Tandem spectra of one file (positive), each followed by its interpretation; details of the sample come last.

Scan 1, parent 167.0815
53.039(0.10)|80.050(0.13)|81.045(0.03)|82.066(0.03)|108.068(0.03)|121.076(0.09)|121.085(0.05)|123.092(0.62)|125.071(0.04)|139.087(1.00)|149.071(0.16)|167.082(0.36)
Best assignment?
Ion C8H11N2O2+, likely [M+H]+ of C8H10N2O2; structure open. Class: Diazines. It comes off at 0.7 min. Collision energy 57.
Candidates for C8H10N2O2 [M+H]+, with the chance of each: Cc1nc(C)c(C(=O)O)nc1C (37%); 2-(2,5-dimethylpyrimidin-4-yl)acetic acid, Cc1ncc(C)c(CC(=O)O)n1 (4%); 2-(3,6-dimethylpyrazin-2-yl)acetic acid, Cc1cnc(C)c(CC(=O)O)n1 (4%); other (55%)
Peak formulas, by exact mass: 167.082 C8H11N2O2+ precursor; 149.071 C8H9N2O+ loss of H2O; 139.087 C7H11N2O+ loss of CO; 123.092 C7H11N2+ loss of CO2; 121.076 C7H9N2+ loss of CH2O2; 80.050 C5H6N+ loss of C3H5NO2; 53.039 C4H5+ loss of C4H6N2O2

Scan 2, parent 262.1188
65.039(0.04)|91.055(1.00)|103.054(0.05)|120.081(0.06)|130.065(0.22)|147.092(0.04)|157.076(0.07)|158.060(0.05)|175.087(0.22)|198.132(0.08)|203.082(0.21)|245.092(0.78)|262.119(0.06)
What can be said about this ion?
Ion C13H16N3O3+, likely [M+H]+ of C13H15N3O3; structure open. It comes off at 0.9 min. Collision energy 57.
Candidates for C13H15N3O3 [M+H]+, with the chance of each: 2-[(2S,5S)-5-benzyl-3,6-dioxopiperazin-2-yl]acetamide, NC(=O)CC1NC(=O)C(Cc2ccccc2)NC1=O (in silico) (21%); other (79%)
Peak formulas, by exact mass: 262.119 C13H16N3O3+ precursor; 245.092 C13H13N2O3+ loss of NH3; 203.082 C11H11N2O2+ loss of C2H5NO; 175.087 C10H11N2O+ loss of C3H5NO2; 158.060 C10H8NO+ loss of C3H8N2O2; 157.076 C10H9N2+ loss of C3H7NO3; 130.065 C9H8N+ loss of C4H8N2O3; 120.081 C8H10N+ loss of C5H6N2O3; 103.054 C8H7+ loss of C5H9N3O3; 91.055 C7H7+ loss of C6H9N3O3; 65.039 C5H5+ loss of C8H11N3O3

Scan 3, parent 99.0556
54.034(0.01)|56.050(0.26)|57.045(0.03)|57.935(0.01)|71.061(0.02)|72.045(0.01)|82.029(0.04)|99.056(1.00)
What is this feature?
Ion C4H7N2O+, likely [M+H]+ of C4H6N2O; structure open. It comes off at 0.9 min. Collision energy 57.
Candidates for C4H6N2O [M+H]+, with the chance of each: 4-iminopyrrolidin-2-one, N=C1CNC(=O)C1 (16%); 3-methyl-1,4-dihydropyrazol-5-one, CC1=NNC(=O)C1 (5%); 4-methylideneimidazolidin-2-one, C=C1CNC(=O)N1 (3%); other (76%)
Peak formulas, by exact mass: 99.056 C4H7N2O+ precursor; 82.029 C4H4NO+ loss of NH3; 71.061 C3H7N2+ loss of CO; 57.045 C2H5N2+ loss of C2H2O; 56.050 C3H6N+ loss of HNCO; 54.034 C3H4N+ loss of CH3NO

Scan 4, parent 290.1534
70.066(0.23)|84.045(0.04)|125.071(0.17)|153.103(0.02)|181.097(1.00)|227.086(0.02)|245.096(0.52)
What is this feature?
Tentative composition C12H24N3O3S+. It comes off at 1.2 min. Collision energy 57.
Peak formulas, by exact mass: 245.096 C10H17N2O3S+ loss of C2H7N; 181.097 C9H13N2O2+ loss of C3H11NOS; 125.071 C6H9N2O+ loss of C6H15NO2S; 70.066 C4H8N+

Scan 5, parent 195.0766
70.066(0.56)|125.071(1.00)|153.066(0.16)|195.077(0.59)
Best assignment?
Composition C9H11N2O3+; not identified further. It comes off at 1.2 min. Collision energy 57.
Peak formulas, by exact mass: 195.077 C9H11N2O3+ precursor; 153.066 C7H9N2O2+ loss of C2H2O; 125.071 C6H9N2O+ loss of C3H2O2; 70.066 C4H8N+ loss of C5H3NO3

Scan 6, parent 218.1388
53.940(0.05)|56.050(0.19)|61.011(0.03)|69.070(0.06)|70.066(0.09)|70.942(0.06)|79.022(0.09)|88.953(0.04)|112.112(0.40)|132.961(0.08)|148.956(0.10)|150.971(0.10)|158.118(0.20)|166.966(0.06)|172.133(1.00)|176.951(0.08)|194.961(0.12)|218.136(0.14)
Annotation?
Composition C10H20NO4+; not identified further. Class: Carboxylic acids and derivatives. It comes off at 0.7 min. Collision energy 57.
Peak formulas, by exact mass: 172.133 C9H18NO2+ loss of CH2O2; 158.118 C8H16NO2+ loss of C2H4O2; 112.112 C7H14N+ loss of C3H6O4; 70.066 C4H8N+ loss of C6H12O4; 69.070 C5H9+ loss of C5H11NO4; 56.050 C3H6N+ loss of C7H14O4

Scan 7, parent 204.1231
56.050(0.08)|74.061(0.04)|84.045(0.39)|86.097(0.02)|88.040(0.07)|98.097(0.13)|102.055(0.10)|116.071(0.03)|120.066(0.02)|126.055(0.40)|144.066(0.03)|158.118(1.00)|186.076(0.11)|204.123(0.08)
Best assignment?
Composition C9H18NO4+; not identified further. It comes off at 1.0 min. Collision energy 57.
Peak formulas, by exact mass: 204.123 C9H18NO4+ precursor; 158.118 C8H16NO2+ loss of CH2O2; 126.055 C6H8NO2+ loss of C3H10O2; 102.055 C4H8NO2+ loss of C5H10O2; 98.097 C6H12N+ loss of C3H6O4; 88.040 C3H6NO2+ loss of C6H12O2; 84.045 C4H6NO+ loss of C5H12O3; 74.061 C3H8NO+ loss of C6H10O3; 56.050 C3H6N+ loss of C6H12O4

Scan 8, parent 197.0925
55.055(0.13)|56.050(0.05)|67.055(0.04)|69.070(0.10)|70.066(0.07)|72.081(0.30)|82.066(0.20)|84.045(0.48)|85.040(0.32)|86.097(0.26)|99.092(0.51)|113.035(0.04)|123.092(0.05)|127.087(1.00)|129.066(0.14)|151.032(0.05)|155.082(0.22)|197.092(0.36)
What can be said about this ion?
Composition C9H13N2O3+; not identified further. It comes off at 1.1 min. Collision energy 57.
Peak formulas, by exact mass: 197.092 C9H13N2O3+ precursor; 155.082 C7H11N2O2+ loss of C2H2O; 129.066 C5H9N2O2+ loss of C4H4O; 127.087 C6H11N2O+ loss of C3H2O2; 123.092 C7H11N2+ loss of C2H2O3; 113.035 C4H5N2O2+ loss of C5H8O; 99.092 C5H11N2+ loss of C4H2O3; 85.040 C3H5N2O+ loss of C6H8O2; 84.045 C4H6NO+ loss of C5H7NO2; 82.066 C5H8N+ loss of C4H5NO3; 72.081 C4H10N+ loss of C5H3NO3; 70.066 C4H8N+ loss of C5H5NO3; 69.070 C5H9+ loss of C4H4N2O3; 56.050 C3H6N+ loss of C6H7NO3; 55.055 C4H7+ loss of C5H6N2O3

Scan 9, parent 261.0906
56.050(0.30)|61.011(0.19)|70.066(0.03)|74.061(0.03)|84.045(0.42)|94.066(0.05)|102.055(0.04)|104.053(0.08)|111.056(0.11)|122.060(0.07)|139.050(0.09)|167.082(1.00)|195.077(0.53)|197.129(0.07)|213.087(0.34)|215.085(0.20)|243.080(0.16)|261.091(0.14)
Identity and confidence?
Ion C10H17N2O4S+, likely [M+H]+ of C10H16N2O4S; structure open. It comes off at 1.1 min. Collision energy 57.
Candidates for C10H16N2O4S [M+H]+, with the chance of each: CSCCC1NC(=O)C(CCC(=O)O)NC1=O (in silico) (17%); other (83%)
Peak formulas, by exact mass: 261.091 C10H17N2O4S+ precursor; 243.080 C10H15N2O3S+ loss of H2O; 215.085 C9H15N2O2S+ loss of CH2O2; 213.087 C9H13N2O4+ loss of CH4S; 197.129 C10H17N2O2+ loss of O2S; 195.077 C9H11N2O3+ loss of CH6OS; 167.082 C8H11N2O2+ loss of C2H6O2S; 139.050 C6H7N2O2+ loss of C4H10O2S; 122.060 C7H8NO+ loss of C3H9NO3S; 111.056 C5H7N2O+ loss of C5H10O3S; 104.053 C4H10NS+ loss of C6H7NO4; 94.066 C6H8N+ loss of C4H9NO4S; 84.045 C4H6NO+ loss of C6H11NO3S; 61.011 C2H5S+; 56.050 C3H6N+

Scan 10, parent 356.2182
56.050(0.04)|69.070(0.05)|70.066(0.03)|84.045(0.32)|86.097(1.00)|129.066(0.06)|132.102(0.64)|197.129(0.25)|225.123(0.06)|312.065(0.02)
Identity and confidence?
Composition C17H30N3O5+; not identified further. It comes off at 1.0 min. Collision energy 57.
Peak formulas, by exact mass: 225.123 C11H17N2O3+ loss of C6H13NO2; 197.129 C10H17N2O2+ loss of C7H13NO3; 132.102 C6H14NO2+; 129.066 C5H9N2O2+; 86.097 C5H12N+; 84.045 C4H6NO+; 69.070 C5H9+; 56.050 C3H6N+

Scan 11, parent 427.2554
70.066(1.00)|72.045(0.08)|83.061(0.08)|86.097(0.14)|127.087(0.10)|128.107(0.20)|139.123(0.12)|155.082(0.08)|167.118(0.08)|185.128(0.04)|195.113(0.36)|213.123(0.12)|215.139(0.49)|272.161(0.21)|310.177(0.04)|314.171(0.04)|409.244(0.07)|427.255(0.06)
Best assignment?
Ion C20H35N4O6+, likely [M+H]+ of C20H34N4O6; structure open. It comes off at 1.0 min. Collision energy 57.
Candidates for C20H34N4O6 [M+H]+, with the chance of each: CC(=O)NC(CC(C)C)C(=O)NCC(=O)N1CCCC1C(=O)NC(C(=O)O)C(C)C (in silico) (12%); other (88%)
Peak formulas, by exact mass: 427.255 C20H35N4O6+ precursor; 272.161 C12H22N3O4+ loss of C8H13NO2; 215.139 C10H19N2O3+; 213.123 C10H17N2O3+; 195.113 C10H15N2O2+; 185.128 C9H17N2O2+; 167.118 C9H15N2O+; 155.082 C7H11N2O2+; 139.123 C8H15N2+; 128.107 C7H14NO+; 127.087 C6H11N2O+; 86.097 C5H12N+; 83.061 C4H7N2+; 72.045 C3H6NO+; 70.066 C4H8N+

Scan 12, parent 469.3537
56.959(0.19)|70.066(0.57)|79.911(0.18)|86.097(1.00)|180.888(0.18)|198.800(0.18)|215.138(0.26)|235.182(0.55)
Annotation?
Ion C28H45N4O2+, likely [2M+H]+ of C14H22N2O; structure open. Another ion of the same compound would help confirm this. It comes off at 0.7 min. Collision energy 57.
Peak formulas, by exact mass: 86.097 C5H12N+; 70.066 C4H8N+

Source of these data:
Instrument: Thermo Q Exactive HF hybrid Orbitrap
Run details: dose: 20 µM; treatment: Lidocaine; run type: medium control; medium: Brain Heart Infusion; material: bacterial growth medium; chromatography: HILIC; ACQUITY UPLC BEH Amide (150 x 2.1mm,1.7um)
Data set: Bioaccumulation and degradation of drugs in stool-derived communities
